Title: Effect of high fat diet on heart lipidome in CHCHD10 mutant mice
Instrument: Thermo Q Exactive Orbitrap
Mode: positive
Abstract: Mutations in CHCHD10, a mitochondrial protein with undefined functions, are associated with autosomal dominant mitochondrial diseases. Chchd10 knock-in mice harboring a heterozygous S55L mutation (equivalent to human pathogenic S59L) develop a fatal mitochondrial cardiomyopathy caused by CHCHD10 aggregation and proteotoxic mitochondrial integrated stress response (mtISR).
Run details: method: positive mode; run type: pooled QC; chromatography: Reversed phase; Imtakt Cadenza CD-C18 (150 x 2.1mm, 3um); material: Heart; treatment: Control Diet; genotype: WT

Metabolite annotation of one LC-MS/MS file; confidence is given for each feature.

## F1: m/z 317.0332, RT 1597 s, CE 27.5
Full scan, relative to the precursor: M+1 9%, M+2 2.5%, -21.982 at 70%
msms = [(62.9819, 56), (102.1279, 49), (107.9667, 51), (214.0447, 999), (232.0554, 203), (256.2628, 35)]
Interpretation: No confident match or formula.

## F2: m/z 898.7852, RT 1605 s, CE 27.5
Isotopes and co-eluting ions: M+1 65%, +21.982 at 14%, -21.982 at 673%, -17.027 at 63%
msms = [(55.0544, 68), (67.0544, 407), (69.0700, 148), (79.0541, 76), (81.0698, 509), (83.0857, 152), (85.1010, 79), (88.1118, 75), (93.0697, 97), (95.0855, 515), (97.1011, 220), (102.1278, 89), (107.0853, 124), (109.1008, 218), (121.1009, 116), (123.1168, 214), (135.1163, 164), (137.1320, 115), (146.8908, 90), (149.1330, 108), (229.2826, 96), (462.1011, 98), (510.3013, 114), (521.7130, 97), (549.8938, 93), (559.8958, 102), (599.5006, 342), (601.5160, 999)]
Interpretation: triacylglycerol; TG 54:5; C57H100O6; [M+NH4]+.
Assigned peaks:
  601.5160 C39H69O4+
  599.5006 C39H67O4+
  149.1330 C11H17+
  137.1320 C10H17+
  135.1163 C10H15+
  123.1168 C9H15+
  121.1009 C9H13+
  109.1008 C8H13+
  107.0853 C8H11+
  102.1278 C6H16N+
  97.1011 C7H13+
  95.0855 C7H11+
  93.0697 C7H9+
  88.1118 C5H14N+
  85.1010 C6H13+
  83.0857 C6H11+
  81.0698 C6H9+
  79.0541 C6H7+
  69.0700 C5H9+
  67.0544 C5H7+
  55.0544 C4H7+

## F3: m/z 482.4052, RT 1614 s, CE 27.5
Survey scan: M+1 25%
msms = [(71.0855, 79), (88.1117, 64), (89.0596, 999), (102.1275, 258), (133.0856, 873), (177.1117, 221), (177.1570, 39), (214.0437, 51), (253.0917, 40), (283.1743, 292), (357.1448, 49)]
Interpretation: Ion formula C25H56NO7+; adduct and structure open. Class: Organooxygen compounds.
Assigned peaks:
  283.1743 C12H27O7+
  71.0855 C5H11+

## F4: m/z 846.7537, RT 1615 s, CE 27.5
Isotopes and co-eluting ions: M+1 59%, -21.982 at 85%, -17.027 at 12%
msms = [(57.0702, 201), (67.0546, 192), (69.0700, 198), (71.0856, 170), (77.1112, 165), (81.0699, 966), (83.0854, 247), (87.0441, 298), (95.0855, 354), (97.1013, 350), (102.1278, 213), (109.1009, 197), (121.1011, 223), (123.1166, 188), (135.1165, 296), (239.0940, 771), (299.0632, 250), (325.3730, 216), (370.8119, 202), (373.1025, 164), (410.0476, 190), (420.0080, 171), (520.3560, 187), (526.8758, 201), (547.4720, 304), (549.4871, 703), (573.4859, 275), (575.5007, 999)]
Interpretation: Ion formula C53H100NO6+; adduct and structure open. Class: Glycerolipids.
Assigned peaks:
  575.5007 C37H67O4+
  573.4859 C37H65O4+
  549.4871 C35H65O4+
  547.4720 C35H63O4+
  135.1165 C10H15+
  123.1166 C9H15+
  121.1011 C9H13+
  109.1009 C8H13+
  97.1013 C7H13+
  95.0855 C7H11+
  87.0441 C4H7O2+
  83.0854 C6H11+
  81.0699 C6H9+
  71.0856 C5H11+
  69.0700 C5H9+
  67.0546 C5H7+
  57.0702 C4H9+

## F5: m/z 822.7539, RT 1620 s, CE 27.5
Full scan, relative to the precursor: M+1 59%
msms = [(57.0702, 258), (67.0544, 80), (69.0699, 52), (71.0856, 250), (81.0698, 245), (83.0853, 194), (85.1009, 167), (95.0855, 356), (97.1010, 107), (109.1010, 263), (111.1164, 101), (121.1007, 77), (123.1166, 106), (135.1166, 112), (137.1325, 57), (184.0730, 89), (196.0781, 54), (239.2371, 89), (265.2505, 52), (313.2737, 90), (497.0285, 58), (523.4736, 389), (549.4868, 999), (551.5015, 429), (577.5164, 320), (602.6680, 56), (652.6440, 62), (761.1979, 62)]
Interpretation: triacylglycerol; TG 48:1; C51H96O6; [M+NH4]+.
Assigned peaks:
  577.5164 C37H69O4+
  551.5015 C35H67O4+
  549.4868 C35H65O4+
  313.2737 C19H37O3+
  239.2371 C16H31O+
  137.1325 C10H17+
  135.1166 C10H15+
  123.1166 C9H15+
  121.1007 C9H13+
  111.1164 C8H15+
  109.1010 C8H13+
  97.1010 C7H13+
  95.0855 C7H11+
  85.1009 C6H13+
  83.0853 C6H11+
  81.0698 C6H9+
  71.0856 C5H11+
  69.0699 C5H9+
  67.0544 C5H7+
  57.0702 C4H9+

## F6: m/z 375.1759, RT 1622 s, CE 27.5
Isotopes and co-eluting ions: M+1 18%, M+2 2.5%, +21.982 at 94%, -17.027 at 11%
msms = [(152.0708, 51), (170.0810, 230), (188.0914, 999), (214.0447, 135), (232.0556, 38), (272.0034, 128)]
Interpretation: Ion formula C16H27N2O8+; adduct and structure open.
Assigned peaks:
  188.0914 C8H14NO4+
  170.0810 C8H12NO3+
  152.0708 C8H10NO2+

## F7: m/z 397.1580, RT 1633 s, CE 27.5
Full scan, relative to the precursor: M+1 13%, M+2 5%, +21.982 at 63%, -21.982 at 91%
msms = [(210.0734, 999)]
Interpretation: Ion formula C16H26N2NaO8+; adduct and structure open.
Assigned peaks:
  210.0734 C8H13NNaO4+

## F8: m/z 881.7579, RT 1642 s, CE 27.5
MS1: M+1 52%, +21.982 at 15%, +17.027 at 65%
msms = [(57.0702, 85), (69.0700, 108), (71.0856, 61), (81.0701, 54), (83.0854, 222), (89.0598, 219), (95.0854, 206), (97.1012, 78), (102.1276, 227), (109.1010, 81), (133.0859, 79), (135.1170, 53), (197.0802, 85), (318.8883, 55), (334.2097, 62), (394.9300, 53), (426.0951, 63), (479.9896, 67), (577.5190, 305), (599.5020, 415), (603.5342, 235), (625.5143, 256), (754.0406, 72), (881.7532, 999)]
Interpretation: Ion formula probably C57H101O6+.
Assigned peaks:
  881.7532 C57H101O6+ precursor
  603.5342 C39H71O4+
  599.5020 C39H67O4+
  577.5190 C37H69O4+
  197.0802 C10H13O4+
  135.1170 C10H15+
  109.1010 C8H13+
  97.1012 C7H13+
  95.0854 C7H11+
  83.0854 C6H11+
  81.0701 C6H9+
  71.0856 C5H11+
  69.0700 C5H9+
  57.0702 C4H9+

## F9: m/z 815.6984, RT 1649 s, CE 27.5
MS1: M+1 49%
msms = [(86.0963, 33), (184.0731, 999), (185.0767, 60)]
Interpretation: SM 42:1;O2, C47H95N2O6P, [M+H]+; sphingomyelin by its class-specific fragments.

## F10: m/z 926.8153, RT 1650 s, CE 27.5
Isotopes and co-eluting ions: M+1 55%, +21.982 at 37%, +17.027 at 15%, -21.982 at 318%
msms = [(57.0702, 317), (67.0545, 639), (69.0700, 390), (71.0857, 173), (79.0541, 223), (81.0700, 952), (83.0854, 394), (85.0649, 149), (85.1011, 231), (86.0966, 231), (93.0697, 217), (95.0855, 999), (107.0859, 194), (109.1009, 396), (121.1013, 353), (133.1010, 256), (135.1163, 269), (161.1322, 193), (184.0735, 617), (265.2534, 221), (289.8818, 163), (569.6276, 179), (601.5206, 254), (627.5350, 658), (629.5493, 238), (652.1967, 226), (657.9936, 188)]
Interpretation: Formula only (level 4): ion C59H108NO6+; adduct uncertain.
Assigned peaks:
  629.5493 C41H73O4+
  627.5350 C41H71O4+
  161.1322 C12H17+
  135.1163 C10H15+
  133.1010 C10H13+
  121.1013 C9H13+
  109.1009 C8H13+
  107.0859 C8H11+
  95.0855 C7H11+
  93.0697 C7H9+
  86.0966 C5H12N+
  85.1011 C6H13+
  85.0649 C5H9O+
  83.0854 C6H11+
  81.0700 C6H9+
  79.0541 C6H7+
  71.0857 C5H11+
  69.0700 C5H9+
  67.0545 C5H7+
  57.0702 C4H9+

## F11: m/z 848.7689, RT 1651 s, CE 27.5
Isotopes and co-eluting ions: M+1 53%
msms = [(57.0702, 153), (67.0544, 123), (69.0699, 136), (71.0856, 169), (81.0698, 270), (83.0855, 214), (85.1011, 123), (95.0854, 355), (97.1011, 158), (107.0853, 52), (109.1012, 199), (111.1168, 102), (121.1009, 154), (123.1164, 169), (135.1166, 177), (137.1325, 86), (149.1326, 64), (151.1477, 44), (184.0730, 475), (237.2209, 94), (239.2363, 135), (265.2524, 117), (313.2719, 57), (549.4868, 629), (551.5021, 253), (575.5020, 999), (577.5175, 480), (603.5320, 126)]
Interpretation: Lipid: TG 50:2 (C53H98O6, [M+NH4]+). Sum composition; the individual chains are not resolved.
Assigned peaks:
  603.5320 C39H71O4+
  577.5175 C37H69O4+
  575.5020 C37H67O4+
  551.5021 C35H67O4+
  549.4868 C35H65O4+
  265.2524 C18H33O+
  239.2363 C16H31O+
  237.2209 C16H29O+
  151.1477 C11H19+
  149.1326 C11H17+
  137.1325 C10H17+
  135.1166 C10H15+
  123.1164 C9H15+
  121.1009 C9H13+
  111.1168 C8H15+
  109.1012 C8H13+
  107.0853 C8H11+
  97.1011 C7H13+
  95.0854 C7H11+
  85.1011 C6H13+
  83.0855 C6H11+
  81.0698 C6H9+
  71.0856 C5H11+
  69.0699 C5H9+
  67.0544 C5H7+
  57.0702 C4H9+

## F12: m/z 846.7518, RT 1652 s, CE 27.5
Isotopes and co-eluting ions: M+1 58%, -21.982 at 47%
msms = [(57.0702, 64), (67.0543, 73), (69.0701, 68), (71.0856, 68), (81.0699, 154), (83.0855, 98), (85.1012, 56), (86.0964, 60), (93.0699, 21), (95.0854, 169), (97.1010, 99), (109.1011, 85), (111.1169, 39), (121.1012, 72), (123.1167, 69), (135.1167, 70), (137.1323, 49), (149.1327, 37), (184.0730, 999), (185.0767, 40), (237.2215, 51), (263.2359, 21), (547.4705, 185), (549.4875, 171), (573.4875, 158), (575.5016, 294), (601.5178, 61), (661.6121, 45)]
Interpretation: Level 3: TG 50:3 | C53H96O6 | [M+NH4]+.
Assigned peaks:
  661.6121 C43H81O4+
  601.5178 C39H69O4+
  575.5016 C37H67O4+
  573.4875 C37H65O4+
  549.4875 C35H65O4+
  547.4705 C35H63O4+
  237.2215 C16H29O+
  137.1323 C10H17+
  135.1167 C10H15+
  123.1167 C9H15+
  121.1012 C9H13+
  109.1011 C8H13+
  97.1010 C7H13+
  95.0854 C7H11+
  85.1012 C6H13+
  83.0855 C6H11+
  81.0699 C6H9+
  71.0856 C5H11+
  69.0701 C5H9+
  67.0543 C5H7+
  57.0702 C4H9+

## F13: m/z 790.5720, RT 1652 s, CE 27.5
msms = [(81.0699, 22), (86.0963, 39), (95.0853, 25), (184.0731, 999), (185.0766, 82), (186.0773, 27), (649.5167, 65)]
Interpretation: Lipid PC O-38:7 (C46H80NO7P, [M+H]+); chains and positions are not fixed.

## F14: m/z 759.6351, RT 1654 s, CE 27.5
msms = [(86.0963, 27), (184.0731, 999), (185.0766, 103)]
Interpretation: Lipid SM 38:1;O2 (C43H87N2O6P, [M+H]+); chains and positions are not fixed.

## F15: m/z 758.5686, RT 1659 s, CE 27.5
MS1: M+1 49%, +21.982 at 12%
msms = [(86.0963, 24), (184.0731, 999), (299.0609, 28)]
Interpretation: Lipid PC 34:2 (C42H80NO8P, [M+H]+); chains and positions are not fixed.

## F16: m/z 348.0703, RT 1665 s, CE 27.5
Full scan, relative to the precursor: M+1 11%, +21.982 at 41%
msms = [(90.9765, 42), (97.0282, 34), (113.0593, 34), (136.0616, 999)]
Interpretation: 3'-AMP, Nc1ncnc2c1ncn2C1OC(CO)C(OP(=O)(O)O)C1O or a close isomer (C10H14N5O7P, [M+H]+). Class: Purine nucleotides.
Assigned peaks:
  136.0616 C5H6N5+
Ranked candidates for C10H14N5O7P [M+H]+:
  2'-Adenylic acid, Nc1ncnc2c1ncn2C1OC(CO)C(O)C1OP(=O)(O)O, p=30%
  3'-AMP, Nc1ncnc2c1ncn2C1OC(CO)C(OP(=O)(O)O)C1O, p=22%
  adenosine 5'-monophosphate, Nc1ncnc2c1ncn2C1OC(COP(=O)(O)O)C(O)C1O, p=3%
  something else, p=45%

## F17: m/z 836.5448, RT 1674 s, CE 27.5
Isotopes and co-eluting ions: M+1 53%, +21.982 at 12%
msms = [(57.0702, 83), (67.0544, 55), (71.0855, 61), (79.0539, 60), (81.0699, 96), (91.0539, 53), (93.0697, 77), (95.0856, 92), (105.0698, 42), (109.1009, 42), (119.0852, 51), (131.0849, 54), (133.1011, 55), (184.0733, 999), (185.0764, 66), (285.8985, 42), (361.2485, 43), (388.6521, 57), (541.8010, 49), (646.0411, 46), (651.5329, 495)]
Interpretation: Lipid: PS 40:6 (C46H78NO10P, [M+H]+).
Assigned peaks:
  361.2485 C19H38O4P+
  133.1011 C10H13+
  131.0849 C10H11+
  119.0852 C9H11+
  109.1009 C8H13+
  105.0698 C8H9+
  95.0856 C7H11+
  93.0697 C7H9+
  91.0539 C7H7+
  81.0699 C6H9+
  79.0539 C6H7+
  71.0855 C5H11+
  67.0544 C5H7+
  57.0702 C4H9+

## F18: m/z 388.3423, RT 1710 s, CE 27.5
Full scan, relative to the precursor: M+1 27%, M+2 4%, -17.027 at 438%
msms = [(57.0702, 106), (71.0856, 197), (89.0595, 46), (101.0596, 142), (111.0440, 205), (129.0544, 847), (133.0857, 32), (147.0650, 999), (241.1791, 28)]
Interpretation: Di(2-ethylhexyl) adipate, CCCCC(CC)COC(=O)CCCCC(=O)OCC(CC)CCCC or a close isomer (C22H42O4, [M+NH4]+). Class: Fatty Acyls.
Assigned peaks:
  147.0650 C6H11O4+
  129.0544 C6H9O3+
  111.0440 C6H7O2+
  101.0596 C5H9O2+
  71.0856 C5H11+
  57.0702 C4H9+
Ranked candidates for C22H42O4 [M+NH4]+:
  Di(2-ethylhexyl) adipate, CCCCC(CC)COC(=O)CCCCC(=O)OCC(CC)CCCC, p=47%
  something else, p=53%

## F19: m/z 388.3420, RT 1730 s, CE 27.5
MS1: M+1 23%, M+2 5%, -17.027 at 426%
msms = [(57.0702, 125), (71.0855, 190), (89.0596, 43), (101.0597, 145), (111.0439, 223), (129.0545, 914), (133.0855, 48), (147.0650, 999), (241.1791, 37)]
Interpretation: Di(2-ethylhexyl) adipate, CCCCC(CC)COC(=O)CCCCC(=O)OCC(CC)CCCC or a close isomer (C22H42O4, [M+NH4]+). Class: Fatty Acyls.
Assigned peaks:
  147.0650 C6H11O4+
  129.0545 C6H9O3+
  111.0439 C6H7O2+
  101.0597 C5H9O2+
  71.0855 C5H11+
  57.0702 C4H9+
Ranked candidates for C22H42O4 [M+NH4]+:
  Di(2-ethylhexyl) adipate, CCCCC(CC)COC(=O)CCCCC(=O)OCC(CC)CCCC, p=47%
  something else, p=53%
